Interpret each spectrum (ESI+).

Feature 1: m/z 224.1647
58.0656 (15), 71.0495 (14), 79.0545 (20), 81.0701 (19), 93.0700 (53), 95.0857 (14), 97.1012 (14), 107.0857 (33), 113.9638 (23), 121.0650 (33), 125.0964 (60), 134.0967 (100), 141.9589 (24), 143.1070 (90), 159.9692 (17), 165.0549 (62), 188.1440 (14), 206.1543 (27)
Likely formula C13H21NO2 ([M+H]+, ion C13H22NO2+). RT = 233 s.
Assigned peaks: 58.0656: C3H8N+ (C10H14O2 lost); 71.0495: C4H7O+ (C9H15NO lost); 79.0545: C6H7+ (C7H15NO2 lost); 81.0701: C6H9+ (C7H13NO2 lost); 93.0700: C7H9+ (C6H13NO2 lost); 95.0857: C7H11+ (C6H11NO2 lost); 97.1012: C7H13+ (C6H9NO2 lost); 107.0857: C8H11+ (C5H11NO2 lost); 121.0650: C8H9O+ (C5H13NO lost); 125.0964: C8H13O+ (C5H9NO lost); 134.0967: C9H12N+ (C4H10O2 lost); 143.1070: C8H15O2+ (C5H7N lost); 188.1440: C13H18N+ (2 H2O lost); 206.1543: C13H20NO+ (H2O lost)

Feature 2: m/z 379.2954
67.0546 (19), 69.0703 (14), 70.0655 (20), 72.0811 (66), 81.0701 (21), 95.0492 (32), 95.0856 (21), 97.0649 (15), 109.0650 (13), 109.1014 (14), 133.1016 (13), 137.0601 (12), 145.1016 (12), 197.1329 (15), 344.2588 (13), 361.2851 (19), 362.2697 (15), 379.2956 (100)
Tentative composition C22H39N2O3+. RT = 235 s.
Assigned peaks: 67.0546: C5H7+; 69.0703: C5H9+; 70.0655: C4H8N+; 72.0811: C4H10N+; 81.0701: C6H9+; 95.0492: C6H7O+; 95.0856: C7H11+; 97.0649: C6H9O+; 109.0650: C7H9O+; 109.1014: C8H13+; 133.1016: C10H13+; 137.0601: C8H9O2+; 145.1016: C11H13+; 197.1329: C15H17+ (C7H22N2O3 lost); 344.2588: C22H34NO2+ (H2O + NH3 lost); 361.2851: C22H37N2O2+ (H2O lost); 362.2697: C22H36NO3+ (NH3 lost); 379.2956: C22H39N2O3+ precursor

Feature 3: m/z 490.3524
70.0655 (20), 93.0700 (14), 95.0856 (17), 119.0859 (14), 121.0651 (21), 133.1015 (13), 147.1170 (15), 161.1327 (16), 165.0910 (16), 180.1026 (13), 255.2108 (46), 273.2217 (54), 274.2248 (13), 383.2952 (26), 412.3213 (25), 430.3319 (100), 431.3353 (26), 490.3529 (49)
The ion is C29H48NO5+. Likely class: Steroids and steroid derivatives. RT = 240 s.
Assigned peaks: 70.0655: C4H8N+; 93.0700: C7H9+; 95.0856: C7H11+; 119.0859: C9H11+; 121.0651: C8H9O+; 133.1015: C10H13+; 147.1170: C11H15+; 161.1327: C12H17+; 165.0910: C10H13O2+; 180.1026: C10H14NO2+; 255.2108: C19H27+; 273.2217: C19H29O+; 383.2952: C26H39O2+ (C3H9NO3 lost); 412.3213: C27H42NO2+ (C2H6O3 lost); 430.3319: C27H44NO3+ (C2H4O2 lost); 490.3529: C29H48NO5+ precursor

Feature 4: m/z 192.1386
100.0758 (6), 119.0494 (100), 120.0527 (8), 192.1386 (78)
The ion is C12H18NO+. Likely class: Benzene and substituted derivatives. RT = 242 s.
Assigned peaks: 100.0758: C5H10NO+ (C7H8 lost); 119.0494: C8H7O+ (C4H11N lost); 192.1386: C12H18NO+ precursor

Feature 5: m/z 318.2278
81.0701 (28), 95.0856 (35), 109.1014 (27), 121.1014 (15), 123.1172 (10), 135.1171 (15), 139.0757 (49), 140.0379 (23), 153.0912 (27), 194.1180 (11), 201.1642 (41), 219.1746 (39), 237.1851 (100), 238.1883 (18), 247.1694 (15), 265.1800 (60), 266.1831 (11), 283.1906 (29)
The ion is C16H32NO5+. RT = 243 s.
Assigned peaks: 81.0701: C6H9+; 95.0856: C7H11+; 109.1014: C8H13+; 121.1014: C9H13+ (C7H19NO5 lost); 123.1172: C9H15+ (C7H17NO5 lost); 135.1171: C10H15+ (C6H17NO5 lost); 139.0757: C8H11O2+ (C8H21NO3 lost); 153.0912: C9H13O2+ (C7H19NO3 lost); 201.1642: C15H21+ (CH11NO5 lost); 219.1746: C15H23O+ (CH9NO4 lost); 237.1851: C15H25O2+ (CH7NO3 lost); 247.1694: C16H23O2+ (H9NO3 lost); 265.1800: C16H25O3+ (2 H2O + NH3 lost); 283.1906: C16H27O4+ (H2O + NH3 lost)

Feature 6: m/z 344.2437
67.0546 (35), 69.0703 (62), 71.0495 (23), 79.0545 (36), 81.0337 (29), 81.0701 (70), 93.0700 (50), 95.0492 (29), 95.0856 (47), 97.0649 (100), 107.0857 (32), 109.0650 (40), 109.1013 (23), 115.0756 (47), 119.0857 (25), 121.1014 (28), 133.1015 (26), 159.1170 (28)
The ion is C18H34NO5+. RT = 243 s.
Assigned peaks: 67.0546: C5H7+; 69.0703: C5H9+; 71.0495: C4H7O+; 79.0545: C6H7+; 81.0337: C5H5O+; 81.0701: C6H9+; 93.0700: C7H9+; 95.0492: C6H7O+; 95.0856: C7H11+; 97.0649: C6H9O+; 107.0857: C8H11+; 109.0650: C7H9O+; 109.1013: C8H13+; 115.0756: C6H11O2+; 119.0857: C9H11+; 121.1014: C9H13+; 133.1015: C10H13+; 159.1170: C12H15+ (C6H19NO5 lost)

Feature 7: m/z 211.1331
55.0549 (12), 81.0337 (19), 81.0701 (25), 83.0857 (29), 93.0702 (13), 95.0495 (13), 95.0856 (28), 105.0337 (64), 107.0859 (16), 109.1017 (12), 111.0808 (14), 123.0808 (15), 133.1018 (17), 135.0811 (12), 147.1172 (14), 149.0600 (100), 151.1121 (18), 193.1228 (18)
The ion is C12H19O3+. RT = 247 s.
Assigned peaks: 55.0549: C4H7+ (C8H12O3 lost); 81.0337: C5H5O+ (C7H14O2 lost); 81.0701: C6H9+ (C6H10O3 lost); 83.0857: C6H11+ (C6H8O3 lost); 93.0702: C7H9+ (C5H10O3 lost); 95.0495: C6H7O+ (C6H12O2 lost); 95.0856: C7H11+ (C5H8O3 lost); 105.0337: C7H5O+ (C5H14O2 lost); 107.0859: C8H11+ (C4H8O3 lost); 109.1017: C8H13+ (C4H6O3 lost); 111.0808: C7H11O+ (C5H8O2 lost); 123.0808: C8H11O+ (C4H8O2 lost); 133.1018: C10H13+ (C2H6O3 lost); 135.0811: C9H11O+ (C3H8O2 lost); 147.1172: C11H15+ (CH2O2 + H2O lost); 149.0600: C9H9O2+ (C3H10O lost); 151.1121: C10H15O+ (C2H4O2 lost); 193.1228: C12H17O2+ (H2O lost)

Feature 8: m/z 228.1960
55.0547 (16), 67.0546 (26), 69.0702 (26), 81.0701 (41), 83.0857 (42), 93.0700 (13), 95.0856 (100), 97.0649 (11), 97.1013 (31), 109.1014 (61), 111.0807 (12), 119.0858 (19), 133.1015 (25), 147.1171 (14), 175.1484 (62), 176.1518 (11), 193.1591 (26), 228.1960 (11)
The ion is C13H26NO2+. Likely class: Fatty Acyls. RT = 247 s.
Assigned peaks: 55.0547: C4H7+ (C9H19NO2 lost); 67.0546: C5H7+ (C8H19NO2 lost); 69.0702: C5H9+ (C8H17NO2 lost); 81.0701: C6H9+ (C7H17NO2 lost); 83.0857: C6H11+ (C7H15NO2 lost); 93.0700: C7H9+ (C6H17NO2 lost); 95.0856: C7H11+ (C6H15NO2 lost); 97.0649: C6H9O+ (C7H17NO lost); 97.1013: C7H13+ (C6H13NO2 lost); 109.1014: C8H13+ (C5H13NO2 lost); 111.0807: C7H11O+ (C6H15NO lost); 119.0858: C9H11+ (C4H15NO2 lost); 133.1015: C10H13+ (C3H13NO2 lost); 147.1171: C11H15+ (C2H11NO2 lost); 175.1484: C13H19+ (2 H2O + NH3 lost); 193.1591: C13H21O+ (H2O + NH3 lost); 228.1960: C13H26NO2+ precursor

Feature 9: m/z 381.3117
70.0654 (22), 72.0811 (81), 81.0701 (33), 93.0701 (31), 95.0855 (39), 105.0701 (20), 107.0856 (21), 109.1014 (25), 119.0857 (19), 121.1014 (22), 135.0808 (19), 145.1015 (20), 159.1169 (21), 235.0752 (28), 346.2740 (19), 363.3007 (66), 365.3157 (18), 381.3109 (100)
Likely formula C22H40N2O3 ([M+H]+, ion C22H41N2O3+). RT = 248 s.
Assigned peaks: 70.0654: C4H8N+; 72.0811: C4H10N+; 81.0701: C6H9+; 93.0701: C7H9+; 95.0855: C7H11+; 105.0701: C8H9+; 107.0856: C8H11+; 109.1014: C8H13+; 119.0857: C9H11+; 121.1014: C9H13+; 135.0808: C9H11O+; 145.1015: C11H13+; 159.1169: C12H15+; 346.2740: C22H36NO2+ (H2O + NH3 lost); 363.3007: C22H39N2O2+ (H2O lost); 381.3109: C22H41N2O3+ precursor

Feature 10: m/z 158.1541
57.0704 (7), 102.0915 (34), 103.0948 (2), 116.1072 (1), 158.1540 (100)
Likely formula C9H19NO ([M+H]+, ion C9H20NO+). RT = 248 s.
Assigned peaks: 57.0704: C4H9+ (C5H11NO lost); 102.0915: C5H12NO+ (C4H8 lost); 116.1072: C6H14NO+ (C3H6 lost); 158.1540: C9H20NO+ precursor

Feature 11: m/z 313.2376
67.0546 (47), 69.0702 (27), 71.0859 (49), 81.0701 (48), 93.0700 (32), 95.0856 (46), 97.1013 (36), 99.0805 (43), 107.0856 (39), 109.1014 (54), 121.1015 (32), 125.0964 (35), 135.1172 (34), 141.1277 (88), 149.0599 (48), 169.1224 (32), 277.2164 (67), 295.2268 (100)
The ion is C18H33O4+. RT = 251 s.
Assigned peaks: 67.0546: C5H7+; 69.0702: C5H9+; 71.0859: C5H11+; 81.0701: C6H9+; 93.0700: C7H9+; 95.0856: C7H11+; 97.1013: C7H13+; 99.0805: C6H11O+; 107.0856: C8H11+; 109.1014: C8H13+; 121.1015: C9H13+ (C9H20O4 lost); 125.0964: C8H13O+ (C10H20O3 lost); 135.1172: C10H15+ (C8H18O4 lost); 141.1277: C9H17O+ (C9H16O3 lost); 149.0599: C9H9O2+ (C9H24O2 lost); 169.1224: C10H17O2+ (C8H16O2 lost); 277.2164: C18H29O2+ (2 H2O lost); 295.2268: C18H31O3+ (H2O lost)
Ranked candidates for C18H32O4 [M+H]+: CCCCCC(=O)CCCC(=O)CCCCCCCC(=O)O (in silico) 0.08; not listed 0.92

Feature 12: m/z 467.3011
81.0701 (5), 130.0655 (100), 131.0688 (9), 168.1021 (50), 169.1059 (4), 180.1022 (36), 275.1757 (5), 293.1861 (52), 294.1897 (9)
No annotation. RT = 255 s

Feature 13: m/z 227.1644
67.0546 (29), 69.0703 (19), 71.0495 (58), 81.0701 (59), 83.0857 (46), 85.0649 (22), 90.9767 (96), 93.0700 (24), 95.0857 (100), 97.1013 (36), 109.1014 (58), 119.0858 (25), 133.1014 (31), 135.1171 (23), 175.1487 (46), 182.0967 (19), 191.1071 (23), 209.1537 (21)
The ion is C13H23O3+. RT = 260 s.
Assigned peaks: 67.0546: C5H7+ (C8H16O3 lost); 69.0703: C5H9+ (C8H14O3 lost); 71.0495: C4H7O+ (C9H16O2 lost); 81.0701: C6H9+ (C7H14O3 lost); 83.0857: C6H11+ (C7H12O3 lost); 85.0649: C5H9O+ (C8H14O2 lost); 93.0700: C7H9+ (C6H14O3 lost); 95.0857: C7H11+ (C6H12O3 lost); 97.1013: C7H13+ (C6H10O3 lost); 109.1014: C8H13+ (C5H10O3 lost); 119.0858: C9H11+ (C4H12O3 lost); 133.1014: C10H13+ (C3H10O3 lost); 135.1171: C10H15+ (C3H8O3 lost); 209.1537: C13H21O2+ (H2O lost)

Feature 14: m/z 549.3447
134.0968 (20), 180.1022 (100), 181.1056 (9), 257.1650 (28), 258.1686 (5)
No confident match or formula. RT = 261 s

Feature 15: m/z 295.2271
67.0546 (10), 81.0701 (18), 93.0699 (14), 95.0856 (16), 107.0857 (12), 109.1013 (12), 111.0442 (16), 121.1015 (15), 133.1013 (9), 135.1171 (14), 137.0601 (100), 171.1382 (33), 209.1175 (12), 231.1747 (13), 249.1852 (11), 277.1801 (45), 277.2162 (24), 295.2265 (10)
The ion is C18H31O3+. RT = 263 s.
Assigned peaks: 67.0546: C5H7+; 81.0701: C6H9+; 93.0699: C7H9+; 95.0856: C7H11+; 107.0857: C8H11+ (C10H20O3 lost); 109.1013: C8H13+ (C10H18O3 lost); 111.0442: C6H7O2+ (C12H24O lost); 121.1015: C9H13+ (C9H18O3 lost); 133.1013: C10H13+ (C8H18O3 lost); 135.1171: C10H15+ (C8H16O3 lost); 137.0601: C8H9O2+ (C10H22O lost); 171.1382: C10H19O2+ (C8H12O lost); 209.1175: C12H17O3+ (C6H14 lost); 231.1747: C16H23O+ (C2H8O2 lost); 249.1852: C16H25O2+ (C2H6O lost); 277.2162: C18H29O2+ (H2O lost); 295.2265: C18H31O3+ precursor

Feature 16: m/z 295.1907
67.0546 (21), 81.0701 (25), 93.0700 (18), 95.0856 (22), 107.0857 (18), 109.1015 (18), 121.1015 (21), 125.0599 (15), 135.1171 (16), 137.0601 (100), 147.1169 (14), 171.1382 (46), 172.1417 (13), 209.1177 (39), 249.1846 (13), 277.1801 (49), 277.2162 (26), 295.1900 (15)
The ion is C17H27O4+. RT = 264 s.
Assigned peaks: 67.0546: C5H7+; 81.0701: C6H9+; 93.0700: C7H9+; 95.0856: C7H11+; 107.0857: C8H11+ (C9H16O4 lost); 109.1015: C8H13+ (C9H14O4 lost); 121.1015: C9H13+ (C8H14O4 lost); 125.0599: C7H9O2+ (C10H18O2 lost); 135.1171: C10H15+ (C7H12O4 lost); 137.0601: C8H9O2+ (C9H18O2 lost); 147.1169: C11H15+ (C6H12O4 lost); 171.1382: C10H19O2+ (C7H8O2 lost); 209.1177: C12H17O3+ (C5H10O lost); 249.1846: C16H25O2+ (CH2O2 lost); 277.1801: C17H25O3+ (H2O lost); 295.1900: C17H27O4+ precursor

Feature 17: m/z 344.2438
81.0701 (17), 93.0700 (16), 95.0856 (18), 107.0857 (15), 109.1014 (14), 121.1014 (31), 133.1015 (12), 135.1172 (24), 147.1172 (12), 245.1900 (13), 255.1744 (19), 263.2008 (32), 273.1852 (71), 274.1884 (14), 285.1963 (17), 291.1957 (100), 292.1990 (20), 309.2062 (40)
Likely formula C18H30O5 ([M+NH4]+, ion C18H34NO5+). RT = 267 s.
Assigned peaks: 81.0701: C6H9+; 93.0700: C7H9+; 95.0856: C7H11+; 107.0857: C8H11+; 109.1014: C8H13+; 121.1014: C9H13+; 133.1015: C10H13+; 135.1172: C10H15+; 147.1172: C11H15+ (C7H19NO5 lost); 245.1900: C17H25O+ (CH9NO4 lost); 255.1744: C18H23O+ (H11NO4 lost); 263.2008: C17H27O2+ (CH7NO3 lost); 273.1852: C18H25O2+ (H9NO3 lost); 291.1957: C18H27O3+ (2 H2O + NH3 lost); 309.2062: C18H29O4+ (H2O + NH3 lost)

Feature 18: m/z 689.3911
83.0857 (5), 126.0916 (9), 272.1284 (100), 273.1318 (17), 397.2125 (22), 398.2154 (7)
Unknown. RT = 268 s

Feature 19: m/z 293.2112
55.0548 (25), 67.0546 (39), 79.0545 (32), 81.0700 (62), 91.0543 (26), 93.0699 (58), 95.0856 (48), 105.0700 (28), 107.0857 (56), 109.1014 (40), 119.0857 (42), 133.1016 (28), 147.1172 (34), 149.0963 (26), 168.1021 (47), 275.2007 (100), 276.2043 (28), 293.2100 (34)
The ion is C18H29O3+. RT = 273 s.
Assigned peaks: 55.0548: C4H7+; 67.0546: C5H7+; 79.0545: C6H7+; 81.0700: C6H9+; 91.0543: C7H7+; 93.0699: C7H9+; 95.0856: C7H11+ (C11H18O3 lost); 105.0700: C8H9+ (C10H20O3 lost); 107.0857: C8H11+ (C10H18O3 lost); 109.1014: C8H13+ (C10H16O3 lost); 119.0857: C9H11+ (C9H18O3 lost); 133.1016: C10H13+ (C8H16O3 lost); 147.1172: C11H15+ (C7H14O3 lost); 149.0963: C10H13O+ (C8H16O2 lost); 275.2007: C18H27O2+ (H2O lost); 293.2100: C18H29O3+ precursor

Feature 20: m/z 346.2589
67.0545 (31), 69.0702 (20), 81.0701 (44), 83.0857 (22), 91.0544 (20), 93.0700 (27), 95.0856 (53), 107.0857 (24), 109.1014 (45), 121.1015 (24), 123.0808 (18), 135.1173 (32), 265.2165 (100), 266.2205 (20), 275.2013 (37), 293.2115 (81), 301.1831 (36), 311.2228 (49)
Likely formula C18H32O5 ([M+NH4]+, ion C18H36NO5+). RT = 274 s.
Assigned peaks: 67.0545: C5H7+; 69.0702: C5H9+; 81.0701: C6H9+; 83.0857: C6H11+; 91.0544: C7H7+; 93.0700: C7H9+; 95.0856: C7H11+; 107.0857: C8H11+; 109.1014: C8H13+; 121.1015: C9H13+; 123.0808: C8H11O+; 135.1173: C10H15+; 265.2165: C17H29O2+ (CH7NO3 lost); 275.2013: C18H27O2+ (H9NO3 lost); 293.2115: C18H29O3+ (2 H2O + NH3 lost); 311.2228: C18H31O4+ (H2O + NH3 lost)

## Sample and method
Source: Homo sapiens
Instrument: Q Exactive
Study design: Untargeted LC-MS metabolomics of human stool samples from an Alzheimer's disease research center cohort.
Sample metadata: material: stool
Dataset: U19 Stanford ADRC Samples
Keywords: metabolomics, stool samples
Repository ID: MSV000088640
